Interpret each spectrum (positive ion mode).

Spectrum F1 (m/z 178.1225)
• 58.066 <20> <C3H8N+>
• 71.991 <9>
• 88.022 <5>
• 91.055 <100> <C7H7+ loss of C4H9NO>
• 114.037 <10>
• 119.049 <50> <C8H7O+ loss of C3H9N>
• 178.123 <82> <C11H16NO+ precursor>
Call: The ion is C11H16NO+. It comes off at 8.3 min.
Structure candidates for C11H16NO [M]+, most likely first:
- trimethyl-(2-oxo-1-phenylethyl)azanium, C[N+](C)(C)C(C=O)c1ccccc1: 0.09
- (4-formylphenyl)methyl-trimethylazanium, C[N+](C)(C)Cc1ccc(C=O)cc1: 0.09
- trimethyl(phenacyl)azanium, C[N+](C)(C)CC(=O)c1ccccc1: 0.07
- none of these: 0.75

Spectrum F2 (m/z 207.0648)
• 65.039 <21> <C5H5+>
• 76.031 <5>
• 89.039 <12> <C7H5+>
• 90.047 <6>
• 91.055 <100> <C7H7+>
• 104.026 <6>
• 117.034 <4> <C8H5O+ loss of C3H6O3>
• 118.042 <11> <C8H6O+•>
• 119.049 <65> <C8H7O+ loss of C3H4O3>
• 121.029 <4> <C7H5O2+ loss of C4H6O2>
• 132.021 <10>
• 135.044 <9> <C8H7O2+ loss of C3H4O2>
• 146.036 <6>
• 147.044 <54> <C9H7O2+ loss of C2H4O2>
• 149.023 <16> <C8H5O3+ loss of C3H6O>
• 157.039 <5>
• 164.046 <4>
• 174.031 <5>
• 175.039 <79> <C10H7O3+ loss of CH4O>
• 179.070 <5> <C10H11O3+ loss of CO>
• 192.041 <6>
• 207.065 <30> <C11H11O4+ precursor>
Call: The ion is C11H11O4+. It comes off at 8.3 min.

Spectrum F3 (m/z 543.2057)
• 67.055 <17> <C5H7+>
• 69.034 <26> <C4H5O+>
• 79.055 <18> <C6H7+>
• 81.034 <23> <C5H5O+>
• 91.055 <22> <C7H7+>
• 97.029 <20> <C5H5O2+>
• 105.070 <30> <C8H9+>
• 107.086 <44> <C8H11+>
• 109.029 <22> <C6H5O2+>
• 109.101 <18> <C8H13+>
• 121.101 <37> <C9H13+>
• 122.073 <23> <C8H10O+•>
• 127.039 <34> <C6H7O3+>
• 133.101 <100> <C10H13+>
• 135.080 <19> <C9H11O+>
• 137.096 <69> <C9H13O+>
• 149.132 <16> <C11H17+>
• 151.112 <54> <C10H15O+>
• 163.148 <16> <C12H19+>
• 173.132 <18> <C13H17+>
• 191.143 <87> <C13H19O+>
• 209.153 <20> <C13H21O2+>
Call: Ion C25H35O13+, likely [M+H]+ of C25H34O13; structure open. It comes off at 9.3 min.
Structure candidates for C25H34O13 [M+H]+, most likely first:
- CC1=CC(=O)CC(C)(C)C1C=CC(C)OC1OC(COC(=O)CC(=O)O)C(O)C(OC(=O)CC(=O)O)C1O (in silico): 0.11
- none of these: 0.89

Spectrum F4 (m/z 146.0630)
• 53.039 <7> <C4H5+ loss of C2H7NOS>
• 54.034 <5> <C3H4N+ loss of C3H8OS>
• 55.055 <100> <C4H7+ loss of C2H5NOS>
• 58.996 <7> <C2H3S+ loss of C4H9NO>
• 61.011 <49> <C2H5S+ loss of C4H7NO>
• 65.006 <28> <CH5OS+ loss of C5H7N>
• 70.066 <9> <C4H8N+ loss of C2H4OS>
• 72.045 <3>
• 75.027 <11> <C3H7S+ loss of C3H5NO>
• 81.034 <14> <C5H5O+ loss of CH7NS>
• 82.066 <37> <C5H8N+ loss of CH4OS>
• 87.027 <31> <C4H7S+ loss of C2H5NO>
• 98.060 <23> <C5H8NO+ loss of CH4S>
• 101.042 <33> <C5H9S+ loss of CH3NO>
• 118.065 <9>
• 122.020 <3>
• 129.037 <9> <C6H9OS+ loss of NH3>
• 146.060 <6>
• 146.063 <37> <C6H12NOS+ precursor>
Call: The ion is C6H12NOS+. It comes off at 8.1 min.

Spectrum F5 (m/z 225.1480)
• 56.965 <4>
• 67.055 <6> <C5H7+>
• 71.952 <8>
• 79.055 <5> <C6H7+>
• 81.070 <24> <C6H9+>
• 85.029 <100> <C4H5O2+>
• 91.055 <8> <C7H7+>
• 95.086 <5> <C7H11+>
• 101.950 <67>
• 109.101 <8> <C8H13+>
• 119.086 <5> <C9H11+>
• 119.961 <38>
• 121.101 <6> <C9H13+>
• 123.117 <47> <C9H15+>
• 125.060 <6> <C7H9O2+>
• 137.971 <27>
• 149.096 <6> <C10H13O+ loss of C3H8O2>
• 155.982 <7>
• 160.987 <23>
• 178.977 <7>
• 178.997 <5>
• 207.138 <10> <C13H19O2+ loss of H2O>
Call: Ion C13H21O3+, likely [M+H]+ of C13H20O3; structure open. It comes off at 7.7 min.

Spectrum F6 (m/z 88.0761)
• 53.039 <3>
• 60.045 <100> <C2H6NO+ loss of C2H4>
• 70.066 <54> <C4H8N+ loss of H2O>
• 71.013 <3>
• 71.050 <6> <C4H7O+ loss of NH3>
• 88.076 <36> <C4H10NO+ precursor>
Call: Ion C4H10NO+, likely [M+H]+ of C4H9NO; structure open. It comes off at 7.7 min.
Structure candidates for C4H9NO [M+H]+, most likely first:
- N-ethylacetamide, CCNC(C)=O: 0.41
- 3-methylazetidin-2-ol, CC1CNC1O: 0.06
- 1-methylazetidin-2-ol, CN1CCC1O: 0.06
- 2-methylazetidin-2-ol, CC1(O)CCN1: 0.04
- none of these: 0.43

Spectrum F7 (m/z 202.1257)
• 55.055 <15>
• 56.050 <2>
• 65.006 <14>
• 67.055 <9>
• 69.070 <10>
• 70.066 <5>
• 79.055 <22> <C6H7+>
• 81.070 <12> <C6H9+>
• 82.066 <16> <C5H8N+>
• 83.073 <5>
• 91.055 <7>
• 93.070 <35> <C7H9+>
• 95.049 <3>
• 95.086 <12> <C7H11+>
• 96.081 <19> <C6H10N+>
• 97.102 <2>
• 105.070 <3>
• 108.081 <3>
• 109.089 <3>
• 121.101 <7> <C9H13+ loss of CH7NOS>
• 138.128 <43> <C9H16N+ loss of CH4OS>
• 202.126 <100> <C10H20NOS+ precursor>
Call: Formula C10H19NOS, ion [M+H]+. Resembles 9-methanesulfinylnonanenitrile (CS(=O)CCCCCCCCC#N) but not peak for peak; possibly an isomer. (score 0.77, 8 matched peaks). It comes off at 8.1 min.

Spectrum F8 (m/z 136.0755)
• 53.039 <5> <C4H5+ loss of C4H5NO>
• 53.940 <9>
• 65.039 <9> <C5H5+ loss of C3H5NO>
• 67.055 <4> <C5H7+ loss of C3H3NO>
• 70.066 <4> <C4H8N+ loss of C4H2O>
• 72.081 <20>
• 77.039 <8> <C6H5+ loss of C2H5NO>
• 91.055 <48> <C7H7+ loss of CH3NO>
• 93.058 <22> <C6H7N+•>
• 93.070 <6> <C7H9+ loss of HNCO>
• 95.050 <33> <C6H7O+ loss of C2H3N>
• 96.069 <4>
• 101.913 <4>
• 105.045 <6>
• 106.065 <5> <C7H8N+ loss of CH2O>
• 108.056 <7>
• 108.081 <6> <C7H10N+ loss of CO>
• 109.011 <12>
• 126.055 <5>
• 126.956 <5>
• 131.122 <4>
• 136.076 <100> <C8H10NO+ precursor>
Call: The ion is C8H10NO+. It comes off at 8.6 min.

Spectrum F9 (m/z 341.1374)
• 122.036 <21> <C7H6O2+•>
• 137.060 <100> <C8H9O2+>
• 175.075 <14> <C11H11O2+>
• 187.075 <26> <C12H11O2+>
• 196.052 <14> <C13H8O2+•>
• 202.077 <21> <C16H10+•>
• 203.085 <21> <C16H11+>
• 211.075 <19> <C14H11O2+>
• 212.047 <16> <C13H8O3+•>
• 219.080 <18> <C16H11O+>
• 227.070 <18> <C14H11O3+>
• 231.080 <19> <C17H11O+>
• 239.070 <14> <C15H11O3+>
• 240.078 <13>
• 247.075 <13> <C17H11O2+ loss of C3H10O3>
• 248.083 <24> <C17H12O2+•>
• 263.106 <20>
• 270.088 <18>
• 271.096 <27> <C16H15O4+ loss of C4H6O>
• 279.101 <14> <C18H15O3+ loss of C2H6O2>
• 291.102 <49> <C19H15O3+ loss of CH6O2>
• 323.127 <23> <C20H19O4+ loss of H2O>
Call: The ion is C20H21O5+. It comes off at 7.9 min.

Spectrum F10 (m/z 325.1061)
• 75.027 <35>
• 89.039 <56> <C7H5+>
• 91.055 <44> <C7H7+>
• 93.037 <67>
• 130.065 <69>
• 133.028 <90> <C8H5O2+>
• 135.044 <47> <C8H7O2+>
• 137.060 <40> <C8H9O2+>
• 163.039 <76> <C9H7O3+>
• 165.070 <52> <C13H9+>
• 194.073 <48> <C14H10O+•>
• 201.055 <100> <C12H9O3+>
• 205.065 <53> <C15H9O+>
• 221.060 <38> <C15H9O2+>
• 222.067 <35> <C15H10O2+•>
• 233.059 <35> <C16H9O2+ loss of C3H8O3>
• 249.054 <33> <C16H9O3+ loss of C3H8O2>
• 250.062 <43> <C16H10O3+•>
• 265.086 <43> <C17H13O3+ loss of C2H4O2>
• 293.080 <37> <C18H13O4+ loss of CH4O>
• 307.096 <50> <C19H15O4+ loss of H2O>
• 325.107 <35> <C19H17O5+ precursor>
Call: The ion is C19H17O5+. It comes off at 8.0 min.

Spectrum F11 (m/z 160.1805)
• 55.055 <4> <C4H7+>
• 56.965 <4>
• 65.006 <4>
• 67.055 <4> <C5H7+ loss of C3H15N3>
• 69.070 <9> <C5H9+ loss of C3H13N3>
• 72.081 <100> <C4H10N+ loss of C4H12N2>
• 79.055 <3>
• 96.081 <11>
• 117.057 <3>
• 126.128 <11>
• 160.181 <10> <C8H22N3+ precursor>
Call: The ion is C8H22N3+. It comes off at 8.4 min.

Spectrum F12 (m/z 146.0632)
• 53.039 <5> <C4H5+ loss of C2H7NOS>
• 54.035 <5> <C3H4N+ loss of C3H8OS>
• 55.055 <100> <C4H7+ loss of C2H5NOS>
• 58.996 <6> <C2H3S+ loss of C4H9NO>
• 61.011 <50> <C2H5S+ loss of C4H7NO>
• 65.006 <31> <CH5OS+ loss of C5H7N>
• 67.055 <4>
• 70.066 <8> <C4H8N+ loss of C2H4OS>
• 75.027 <10> <C3H7S+ loss of C3H5NO>
• 81.034 <8> <C5H5O+ loss of CH7NS>
• 82.066 <36> <C5H8N+ loss of CH4OS>
• 87.027 <28> <C4H7S+ loss of C2H5NO>
• 97.008 <4>
• 98.061 <20> <C5H8NO+ loss of CH4S>
• 101.042 <29> <C5H9S+ loss of CH3NO>
• 118.065 <8>
• 122.019 <7>
• 123.023 <7>
• 129.037 <9> <C6H9OS+ loss of NH3>
• 146.063 <31> <C6H12NOS+ precursor>
Call: The ion is C6H12NOS+. It comes off at 8.3 min.

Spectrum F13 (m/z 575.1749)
• 65.039 <7> <C5H5+>
• 67.055 <4> <C5H7+>
• 81.070 <3>
• 91.055 <64> <C7H7+>
• 97.029 <4>
• 119.049 <48> <C8H7O+>
• 132.021 <5>
• 135.044 <3>
• 147.044 <37> <C9H7O2+>
• 149.023 <6> <C8H5O3+>
• 157.040 <6>
• 175.039 <51> <C10H7O3+>
• 207.065 <100> <C11H11O4+>
• 216.239 <5>
Call: The ion is C28H31O13+. It comes off at 8.5 min.

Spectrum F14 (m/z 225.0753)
• 65.039 <13> <C5H5+>
• 79.055 <5> <C6H7+>
• 89.039 <8> <C7H5+>
• 90.047 <4>
• 91.055 <100> <C7H7+ benzyl/tropylium>
• 101.950 <18>
• 107.049 <4> <C7H7O+>
• 118.042 <18> <C8H6O+•>
• 119.049 <58> <C8H7O+>
• 119.961 <5>
• 121.028 <6> <C7H5O2+>
• 132.021 <9>
• 135.044 <5> <C8H7O2+ loss of C3H6O3>
• 147.044 <51> <C9H7O2+ coumaroyl acylium>
• 149.023 <23> <C8H5O3+ loss of C3H8O2>
• 157.040 <5>
• 164.047 <8>
• 175.039 <88> <C10H7O3+ loss of CH6O2>
• 177.018 <5> <C9H5O4+ loss of C2H8O>
• 179.070 <5> <C10H11O3+ loss of CH2O2>
• 192.042 <22> <C10H8O4+•>
• 207.065 <100> <C11H11O4+ loss of H2O>
Call: Level 2: Sinapic acid | C11H12O5 | [M+H]+ | c1c(C=CC(=O)O)cc(OC)c(O)c1OC. It comes off at 8.2 min.

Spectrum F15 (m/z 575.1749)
• 65.039 <7> <C5H5+>
• 67.055 <6>
• 71.086 <3>
• 79.055 <3> <C6H7+>
• 81.070 <6>
• 91.055 <55> <C7H7+>
• 95.086 <5>
• 97.029 <5>
• 119.049 <43> <C8H7O+>
• 132.021 <5>
• 147.044 <30> <C9H7O2+>
• 149.023 <4> <C8H5O3+>
• 175.039 <36> <C10H7O3+>
• 207.065 <100> <C11H11O4+>
Call: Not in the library, but it fragments like 5-O-caffeoyl-4-O-sinapoylquinic acid (COc1cc(C=CC(=O)OC2C(O)CC(O)(C(=O)O)CC2OC(=O)C=Cc2ccc(O)c(O)c2)cc(OC)c1O) offset by +14.0157 = +CH2. 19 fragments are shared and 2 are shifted. So [M+H]+ of C28H30O13. Likely change: one more CH2 (methylated form or homolog). The scaffold is a hypothesis. It comes off at 9.1 min.

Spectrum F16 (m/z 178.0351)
• 55.055 <27> <C4H7+>
• 58.066 <9>
• 71.991 <100> <C2H2NS+>
• 91.055 <40>
• 114.037 <100> <C5H8NS+ (*CCCCN=C=S)>
• 119.049 <19>
• 119.053 <13> <C5H11OS+ (*CCCCS(C)=O)>
• 178.035 <3> <C6H12NOS2+ precursor>
Call: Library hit: sulforaphane; C6H11NOS2; [M+H]+; O=S(C)CCCCN=C=S. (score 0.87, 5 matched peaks). It comes off at 8.7 min.

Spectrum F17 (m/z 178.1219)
• 55.055 <22> <C4H7+>
• 56.965 <4>
• 58.066 <23> <C3H8N+>
• 69.070 <3>
• 71.991 <61>
• 88.022 <6>
• 91.055 <100> <C7H7+ loss of C4H9NO>
• 114.037 <65>
• 119.049 <50> <C8H7O+ loss of C3H9N>
• 119.053 <8>
• 178.123 <75> <C11H16NO+ precursor>
Call: The ion is C11H16NO+. It comes off at 9.3 min.
Structure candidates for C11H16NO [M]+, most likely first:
- trimethyl-(2-oxo-1-phenylethyl)azanium, C[N+](C)(C)C(C=O)c1ccccc1: 0.09
- (4-formylphenyl)methyl-trimethylazanium, C[N+](C)(C)Cc1ccc(C=O)cc1: 0.09
- trimethyl(phenacyl)azanium, C[N+](C)(C)CC(=O)c1ccccc1: 0.07
- none of these: 0.75

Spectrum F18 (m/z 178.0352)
• 55.055 <31> <C4H7+>
• 58.066 <25> <C3H8N+>
• 65.006 <3>
• 71.991 <100> <C2H2NS+>
• 88.022 <5> <C3H6NS+ loss of C3H6OS>
• 91.055 <97>
• 114.037 <97> <C5H8NS+ (*CCCCN=C=S)>
• 119.049 <49>
• 119.053 <13> <C5H11OS+ (*CCCC[S+](C)[O-])>
Call: C6H11NOS2, seen as [M+H]+; assigned to sulforaphane, C[S+]([O-])CCCCN=C=S. It comes off at 9.0 min.
Structure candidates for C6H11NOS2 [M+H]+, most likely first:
- sulforaphane, C[S+]([O-])CCCCN=C=S: 0.94
- none of these: 0.06

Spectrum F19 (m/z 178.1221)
• 58.066 <22> <C3H8N+>
• 71.991 <7>
• 88.022 <6>
• 91.055 <100> <C7H7+ loss of C4H9NO>
• 114.037 <14>
• 119.049 <49> <C8H7O+ loss of C3H9N>
• 146.032 <3>
• 178.122 <82> <C11H16NO+ precursor>
Call: The ion is C11H16NO+. It comes off at 8.0 min.
Structure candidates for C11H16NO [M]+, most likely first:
- trimethyl-(2-oxo-1-phenylethyl)azanium, C[N+](C)(C)C(C=O)c1ccccc1: 0.09
- (4-formylphenyl)methyl-trimethylazanium, C[N+](C)(C)Cc1ccc(C=O)cc1: 0.09
- trimethyl(phenacyl)azanium, C[N+](C)(C)CC(=O)c1ccccc1: 0.07
- none of these: 0.75

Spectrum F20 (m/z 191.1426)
• 67.055 <22> <C5H7+>
• 69.034 <25> <C4H5O+>
• 79.055 <76> <C6H7+>
• 80.946 <18>
• 81.070 <50> <C6H9+>
• 91.055 <38> <C7H7+>
• 93.070 <28> <C7H9+ loss of C6H10O>
• 95.050 <20> <C6H7O+ loss of C7H12>
• 105.070 <27> <C8H9+ loss of C5H10O>
• 105.963 <43>
• 107.049 <21> <C7H7O+ loss of C6H12>
• 107.086 <65> <C8H11+ loss of C5H8O>
• 116.966 <39>
• 121.101 <17> <C9H13+ loss of C4H6O>
• 133.101 <34> <C10H13+ loss of C3H6O>
• 137.096 <15> <C9H13O+ loss of C4H6>
• 139.982 <19>
• 140.030 <39>
• 167.977 <23>
• 168.025 <27>
• 173.132 <15> <C13H17+ loss of H2O>
• 191.143 <100> <C13H19O+ precursor>
Call: The ion is C13H19O+. It comes off at 9.3 min.

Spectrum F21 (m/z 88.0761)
• 60.045 <100> <C2H6NO+ loss of C2H4>
• 70.066 <36> <C4H8N+ loss of H2O>
• 71.050 <3>
• 88.076 <25> <C4H10NO+ precursor>
Call: Ion C4H10NO+, likely [M+H]+ of C4H9NO; structure open. It comes off at 8.7 min.
Structure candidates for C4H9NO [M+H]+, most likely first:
- N-ethylacetamide, CCNC(C)=O: 0.40
- 3-methylazetidin-2-ol, CC1CNC1O: 0.06
- 1-methylazetidin-2-ol, CN1CCC1O: 0.06
- 2-methylazetidin-2-ol, CC1(O)CCN1: 0.04
- none of these: 0.44

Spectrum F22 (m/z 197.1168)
• 56.966 <17>
• 67.055 <22>
• 71.013 <11>
• 72.938 <34>
• 73.938 <13>
• 79.055 <16> <C6H7+>
• 81.070 <24> <C6H9+>
• 91.055 <37> <C7H7+>
• 93.070 <35> <C7H9+>
• 95.050 <19> <C6H7O+>
• 105.070 <60> <C8H9+ loss of C3H8O3>
• 107.086 <42> <C8H11+ loss of C3H6O3>
• 109.065 <10> <C7H9O+ loss of C4H8O2>
• 113.964 <20>
• 114.964 <11>
• 131.974 <10>
• 132.958 <10>
• 133.101 <67> <C10H13+ loss of CH2O2 + H2O>
• 135.117 <43> <C10H15+ loss of CH2O3>
• 161.096 <26> <C11H13O+ loss of 2 H2O>
• 179.107 <100> <C11H15O2+ loss of H2O>
• 197.117 <89> <C11H17O3+ precursor>
Call: Tentative: Loliolide (C11H16O3, [M+H]+), CC1(C)CC(O)CC2(C)OC(=O)C=C12, or a close isomer. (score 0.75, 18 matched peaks). It comes off at 9.0 min.

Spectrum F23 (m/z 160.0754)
• 55.055 <4> <C4H7+>
• 65.006 <4>
• 69.070 <7>
• 72.081 <71>
• 79.055 <4> <C6H7+ loss of C4H3NO>
• 95.050 <9> <C6H7O+ loss of C4H3N>
• 96.081 <9>
• 103.055 <41> <C8H7+ loss of C2H3NO>
• 117.057 <23> <C8H7N+•>
• 126.128 <10>
• 128.050 <9> <C9H6N+ loss of CH4O>
• 130.065 <88> <C9H8N+ loss of CH2O>
• 132.081 <27> <C9H10N+ loss of CO>
• 145.052 <10> <C9H7NO+•>
• 146.060 <4> <C9H8NO+ loss of CH2>
• 148.076 <24>
• 158.071 <12>
• 160.076 <100>
Call: The ion is C10H10NO+. Class: Indoles and derivatives. It comes off at 9.1 min.

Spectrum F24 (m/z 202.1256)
• 55.055 <14>
• 56.050 <3>
• 58.066 <3>
• 65.006 <17>
• 67.055 <13>
• 69.070 <9>
• 70.066 <3>
• 72.081 <3>
• 79.055 <22> <C6H7+>
• 81.070 <11> <C6H9+>
• 82.066 <19> <C5H8N+>
• 83.073 <2>
• 84.081 <3>
• 91.055 <5>
• 93.070 <37> <C7H9+>
• 95.050 <3>
• 95.086 <9> <C7H11+>
• 96.081 <18> <C6H10N+>
• 109.089 <3>
• 121.101 <9> <C9H13+ loss of CH7NOS>
• 138.128 <42> <C9H16N+ loss of CH4OS>
• 202.126 <100> <C10H20NOS+ precursor>
Call: [M+H]+ of C10H19NOS. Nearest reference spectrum 9-methanesulfinylnonanenitrile, S(C)(=O)CCCCCCCCC#N; the fit is partial, so an isomer is as likely. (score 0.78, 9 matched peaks). It comes off at 9.1 min.

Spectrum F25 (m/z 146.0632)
• 53.039 <7> <C4H5+ loss of C2H7NOS>
• 54.034 <6> <C3H4N+ loss of C3H8OS>
• 55.055 <100> <C4H7+ loss of C2H5NOS>
• 58.996 <7> <C2H3S+ loss of C4H9NO>
• 61.011 <55> <C2H5S+ loss of C4H7NO>
• 65.006 <33> <CH5OS+ loss of C5H7N>
• 70.066 <9> <C4H8N+ loss of C2H4OS>
• 75.027 <9> <C3H7S+ loss of C3H5NO>
• 81.034 <10> <C5H5O+ loss of CH7NS>
• 82.066 <41> <C5H8N+ loss of CH4OS>
• 87.027 <30> <C4H7S+ loss of C2H5NO>
• 91.055 <12>
• 97.008 <6>
• 98.060 <23> <C5H8NO+ loss of CH4S>
• 101.042 <32> <C5H9S+ loss of CH3NO>
• 118.065 <30>
• 122.019 <8>
• 123.023 <5>
• 129.037 <10> <C6H9OS+ loss of NH3>
• 146.060 <8>
• 146.063 <42> <C6H12NOS+ precursor>
Call: The ion is C6H12NOS+. It comes off at 9.2 min.

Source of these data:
Source: Arabidopsis thaliana
Acquired on: Q Exactive
This injection: genotype: sulfotransferase 2a mutant; setting: far-red enriched light; extract: methanol-water (1:1); treatment: wounding; method: C18 reverse phase, positive ESI, Q Exactive; time: 6 h after wounding; material: leaves
Data set: Athaliana WT mutant 0-6h positive mode
MassIVE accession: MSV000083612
